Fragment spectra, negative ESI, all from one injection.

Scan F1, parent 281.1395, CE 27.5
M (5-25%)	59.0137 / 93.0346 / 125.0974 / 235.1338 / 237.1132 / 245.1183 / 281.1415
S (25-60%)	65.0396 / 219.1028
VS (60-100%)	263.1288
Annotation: The ion is C15H21O5-.
Annotated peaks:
281.1415 = precursor
263.1288 = C15H19O4- (loss of H2O)
245.1183 = C15H17O3- (loss of 2 H2O)
237.1132 = C13H17O4- (loss of C2H4O)
235.1338 = C14H19O3- (loss of CH2O2)
219.1028 = C13H15O3- (loss of C2H6O2)
125.0974 = C8H13O-
93.0346 = C6H5O-
65.0396 = C5H5-
59.0137 = C2H3O2-

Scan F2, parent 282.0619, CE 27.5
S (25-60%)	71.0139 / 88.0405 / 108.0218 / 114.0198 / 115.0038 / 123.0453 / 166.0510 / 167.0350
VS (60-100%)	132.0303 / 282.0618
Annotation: C12H12NO7-; most likely C12H13NO7 as [M-H]-. No structure assigned.
Candidates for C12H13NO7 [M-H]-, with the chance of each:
COc1cc(C(=O)NC(CC(=O)O)C(=O)O)ccc1O (in silico) (0.06)
2-[(2-hydroxy-4-methoxybenzoyl)amino]butanedioic acid, COc1ccc(C(=O)NC(CC(=O)O)C(=O)O)c(O)c1 (0.04)
COc1cc(O)ccc1C(=O)NC(CC(=O)O)C(=O)O (in silico) (0.03)
other (0.87)
Annotated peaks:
282.0618 = precursor
167.0350 = C8H7O4-
166.0510 = C8H8NO3-
132.0303 = C4H6NO4-
123.0453 = C7H7O2-
115.0038 = C4H3O4-
114.0198 = C4H4NO3-
108.0218 = C6H4O2-•
88.0405 = C3H6NO2-
71.0139 = C3H3O2-

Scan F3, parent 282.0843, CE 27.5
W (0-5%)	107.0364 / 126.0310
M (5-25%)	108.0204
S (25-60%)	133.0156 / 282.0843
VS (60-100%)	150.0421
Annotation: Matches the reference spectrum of Guanosine. Formula C10H13N5O5, ion [M-H]-, structure Nc1nc(=O)c2ncn(C3OC(CO)C(O)C3O)c2[nH]1. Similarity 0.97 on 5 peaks.
Annotated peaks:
282.0843 = precursor
150.0421 = C5H4N5O- from *n1cnc2c(=O)nc(N)[nH]c21
126.0310 = C4H4N3O2-
108.0204 = C4H2N3O-
107.0364 = C4H3N4-

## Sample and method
Organism listed for the study: Sagittaria trifolia
MS platform: Q Exactive
Data set: Reference metabolome of Sagittaria trifolia, several tissues, redundant spectra removed
